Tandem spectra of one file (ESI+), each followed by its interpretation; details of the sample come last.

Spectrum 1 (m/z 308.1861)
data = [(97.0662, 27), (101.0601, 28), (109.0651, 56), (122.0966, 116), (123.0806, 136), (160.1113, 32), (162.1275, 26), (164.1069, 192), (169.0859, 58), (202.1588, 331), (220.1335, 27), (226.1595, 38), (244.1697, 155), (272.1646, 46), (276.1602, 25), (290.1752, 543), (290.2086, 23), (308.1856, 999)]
Likely formula C17H25NO4 ([M+H]+, ion C17H26NO4+). Observed at 11.7 min.
Fragment ions: 308.1856 precursor; 290.1752 C17H24NO3+; 276.1602 C16H22NO3+; 272.1646 C17H22NO2+; 244.1697 C16H22NO+; 226.1595 C16H20N+; 220.1335 C13H18NO2+; 202.1588 C14H20N+; 169.0859 C9H13O3+; 164.1069 C10H14NO+; 162.1275 C11H16N+; 160.1113 C11H14N+; 122.0966 C8H12N+; 109.0651 C7H9O+; 101.0601 C5H9O2+

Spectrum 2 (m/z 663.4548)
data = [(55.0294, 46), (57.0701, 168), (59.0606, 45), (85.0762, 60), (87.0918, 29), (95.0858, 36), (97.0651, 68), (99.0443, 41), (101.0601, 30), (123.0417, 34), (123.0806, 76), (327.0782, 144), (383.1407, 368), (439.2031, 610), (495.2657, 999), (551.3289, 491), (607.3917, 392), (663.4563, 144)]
Composition C42H64O4P+; not identified further. Likely class: Organic phosphoric acids and derivatives. Observed at 13.1 min.
Fragment ions: 663.4563 precursor; 607.3917 C38H56O4P+; 551.3289 C34H48O4P+; 495.2657 C30H40O4P+; 439.2031 C26H32O4P+; 383.1407 C22H24O4P+; 327.0782 C18H16O4P+; 97.0651 C6H9O+; 57.0701 C4H9+

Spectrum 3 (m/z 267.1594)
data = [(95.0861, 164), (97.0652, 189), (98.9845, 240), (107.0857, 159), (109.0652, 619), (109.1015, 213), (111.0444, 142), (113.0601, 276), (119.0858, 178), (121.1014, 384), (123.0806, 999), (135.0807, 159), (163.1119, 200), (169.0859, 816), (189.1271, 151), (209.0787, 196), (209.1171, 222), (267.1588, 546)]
Composition C15H23O4+; not identified further. Observed at 14.1 min.
Fragment ions: 267.1588 precursor; 209.1171 C12H17O3+; 189.1271 C13H17O+; 169.0859 C9H13O3+; 163.1119 C11H15O+; 135.0807 C9H11O+; 119.0858 C9H11+; 113.0601 C6H9O2+; 111.0444 C6H7O2+; 109.1015 C8H13+; 109.0652 C7H9O+; 107.0857 C8H11+; 97.0652 C6H9O+; 95.0861 C7H11+

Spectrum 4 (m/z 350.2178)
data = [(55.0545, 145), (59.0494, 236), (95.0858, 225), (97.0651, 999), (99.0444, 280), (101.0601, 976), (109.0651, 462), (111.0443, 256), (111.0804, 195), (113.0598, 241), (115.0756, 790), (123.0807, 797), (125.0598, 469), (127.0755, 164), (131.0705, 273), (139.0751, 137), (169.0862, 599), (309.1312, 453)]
Likely formula C16H28O7 ([M+NH4]+, ion C16H32NO7+). Observed at 14.0 min.
Fragment ions: 169.0862 C9H13O3+; 139.0751 C8H11O2+; 131.0705 C6H11O3+; 127.0755 C7H11O2+; 125.0598 C7H9O2+; 115.0756 C6H11O2+; 113.0598 C6H9O2+; 111.0804 C7H11O+; 111.0443 C6H7O2+; 109.0651 C7H9O+; 101.0601 C5H9O2+; 99.0444 C5H7O2+; 97.0651 C6H9O+; 95.0858 C7H11+; 59.0494 C3H7O+; 55.0545 C4H7+

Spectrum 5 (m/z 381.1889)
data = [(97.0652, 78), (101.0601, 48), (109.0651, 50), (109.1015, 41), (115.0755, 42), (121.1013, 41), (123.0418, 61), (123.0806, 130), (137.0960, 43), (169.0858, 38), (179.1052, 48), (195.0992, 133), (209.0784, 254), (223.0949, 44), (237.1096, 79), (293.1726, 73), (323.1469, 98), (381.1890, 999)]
Likely formula C18H30O7 ([M+Na]+, ion C18H30NaO7+). Observed at 14.0 min.
Fragment ions: 381.1890 precursor; 323.1469 C15H24NaO6+; 293.1726 C15H26NaO4+; 237.1096 C11H18NaO4+; 223.0949 C10H16NaO4+; 209.0784 C9H14NaO4+; 195.0992 C9H16NaO3+; 179.1052 C9H16NaO2+; 169.0858 C9H13O3+; 123.0418 C5H8NaO2+; 115.0755 C6H11O2+; 109.1015 C8H13+; 109.0651 C7H9O+; 101.0601 C5H9O2+; 97.0652 C6H9O+

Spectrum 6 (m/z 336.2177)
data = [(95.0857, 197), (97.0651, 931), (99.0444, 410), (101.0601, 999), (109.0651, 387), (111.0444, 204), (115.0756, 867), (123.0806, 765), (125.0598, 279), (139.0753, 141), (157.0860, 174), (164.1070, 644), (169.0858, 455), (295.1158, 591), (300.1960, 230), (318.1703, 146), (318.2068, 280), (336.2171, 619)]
Likely formula C19H29NO4 ([M+H]+, ion C19H30NO4+). Observed at 13.9 min.
Fragment ions: 336.2171 precursor; 318.2068 C19H28NO3+; 300.1960 C19H26NO2+; 169.0858 C9H13O3+; 164.1070 C10H14NO+; 157.0860 C8H13O3+; 139.0753 C8H11O2+; 125.0598 C7H9O2+; 115.0756 C6H11O2+; 111.0444 C6H7O2+; 109.0651 C7H9O+; 101.0601 C5H9O2+; 99.0444 C5H7O2+; 97.0651 C6H9O+; 95.0857 C7H11+

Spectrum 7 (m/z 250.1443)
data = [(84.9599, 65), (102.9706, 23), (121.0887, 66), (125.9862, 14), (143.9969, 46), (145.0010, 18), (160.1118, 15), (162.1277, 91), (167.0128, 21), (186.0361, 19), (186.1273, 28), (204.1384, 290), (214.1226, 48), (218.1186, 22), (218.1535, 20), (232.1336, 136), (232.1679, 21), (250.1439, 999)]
Composition C14H20NO3+; not identified further. Observed at 13.9 min.
Fragment ions: 250.1439 precursor; 232.1336 C14H18NO2+; 218.1186 C13H16NO2+; 214.1226 C14H16NO+; 204.1384 C13H18NO+; 186.1273 C13H16N+; 162.1277 C11H16N+; 160.1118 C11H14N+

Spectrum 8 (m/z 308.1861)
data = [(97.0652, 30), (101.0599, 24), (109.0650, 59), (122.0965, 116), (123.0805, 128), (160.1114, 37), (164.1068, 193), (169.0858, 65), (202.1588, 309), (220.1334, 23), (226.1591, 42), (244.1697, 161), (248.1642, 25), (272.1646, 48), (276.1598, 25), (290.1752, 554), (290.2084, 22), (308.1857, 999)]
Likely formula C17H25NO4 ([M+H]+, ion C17H26NO4+). Observed at 12.1 min.
Fragment ions: 308.1857 precursor; 290.1752 C17H24NO3+; 276.1598 C16H22NO3+; 272.1646 C17H22NO2+; 248.1642 C15H22NO2+; 244.1697 C16H22NO+; 226.1591 C16H20N+; 220.1334 C13H18NO2+; 202.1588 C14H20N+; 169.0858 C9H13O3+; 164.1068 C10H14NO+; 160.1114 C11H14N+; 122.0965 C8H12N+; 109.0650 C7H9O+; 101.0599 C5H9O2+; 97.0652 C6H9O+

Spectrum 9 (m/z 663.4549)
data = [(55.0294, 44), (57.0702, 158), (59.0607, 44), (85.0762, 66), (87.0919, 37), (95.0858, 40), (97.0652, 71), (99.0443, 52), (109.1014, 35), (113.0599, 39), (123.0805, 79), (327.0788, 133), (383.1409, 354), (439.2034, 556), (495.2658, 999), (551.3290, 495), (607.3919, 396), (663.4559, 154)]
Composition C42H64O4P+; not identified further. Likely class: Organic phosphoric acids and derivatives. Observed at 11.9 min.
Fragment ions: 663.4559 precursor; 607.3919 C38H56O4P+; 551.3290 C34H48O4P+; 495.2658 C30H40O4P+; 439.2034 C26H32O4P+; 383.1409 C22H24O4P+; 327.0788 C18H16O4P+; 97.0652 C6H9O+; 95.0858 C7H11+; 57.0702 C4H9+

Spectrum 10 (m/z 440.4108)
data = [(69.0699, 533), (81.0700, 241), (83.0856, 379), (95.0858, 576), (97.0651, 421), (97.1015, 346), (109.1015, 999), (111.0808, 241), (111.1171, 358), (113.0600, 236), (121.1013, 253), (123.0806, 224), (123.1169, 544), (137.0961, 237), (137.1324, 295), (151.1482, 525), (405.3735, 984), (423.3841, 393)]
Composition C27H54NO3+; not identified further. Observed at 11.2 min.
Fragment ions: 423.3841 C27H51O3+; 405.3735 C27H49O2+; 151.1482 C11H19+; 137.1324 C10H17+; 123.1169 C9H15+; 113.0600 C6H9O2+; 111.1171 C8H15+; 111.0808 C7H11O+; 109.1015 C8H13+; 97.1015 C7H13+; 97.0651 C6H9O+; 95.0858 C7H11+; 83.0856 C6H11+; 81.0700 C6H9+; 69.0699 C5H9+

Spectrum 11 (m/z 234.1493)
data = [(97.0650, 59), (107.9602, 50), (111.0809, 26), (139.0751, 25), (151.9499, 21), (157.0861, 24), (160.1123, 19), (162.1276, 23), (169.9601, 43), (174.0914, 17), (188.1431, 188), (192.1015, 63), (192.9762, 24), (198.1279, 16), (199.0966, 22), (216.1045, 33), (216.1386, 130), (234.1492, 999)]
Composition C14H20NO2+; not identified further. Observed at 14.0 min.
Fragment ions: 234.1492 precursor; 216.1386 C14H18NO+; 198.1279 C14H16N+; 192.1015 C11H14NO2+; 188.1431 C13H18N+; 174.0914 C11H12NO+; 162.1276 C11H16N+; 160.1123 C11H14N+; 139.0751 C8H11O2+; 111.0809 C7H11O+; 97.0650 C6H9O+

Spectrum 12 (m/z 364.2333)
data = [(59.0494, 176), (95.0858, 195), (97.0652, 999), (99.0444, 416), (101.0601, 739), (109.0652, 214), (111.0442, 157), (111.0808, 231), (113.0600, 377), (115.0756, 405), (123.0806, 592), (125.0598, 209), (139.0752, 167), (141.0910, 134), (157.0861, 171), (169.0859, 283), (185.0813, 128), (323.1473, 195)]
Likely formula C17H30O7 ([M+NH4]+, ion C17H34NO7+). Observed at 14.0 min.
Fragment ions: 185.0813 C9H13O4+; 169.0859 C9H13O3+; 157.0861 C8H13O3+; 141.0910 C8H13O2+; 139.0752 C8H11O2+; 125.0598 C7H9O2+; 115.0756 C6H11O2+; 113.0600 C6H9O2+; 111.0808 C7H11O+; 111.0442 C6H7O2+; 109.0652 C7H9O+; 101.0601 C5H9O2+; 99.0444 C5H7O2+; 97.0652 C6H9O+; 95.0858 C7H11+; 59.0494 C3H7O+

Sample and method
Listed for the study as a whole: environmental samples, Synechococcus
MS platform: Q Exactive
Sample: method: positive mode, Q Exactive, MS2 DDA; material: marine DOM extract only
Dataset: DOM LCMS Interlab Ring Trial - Lab 2
Repository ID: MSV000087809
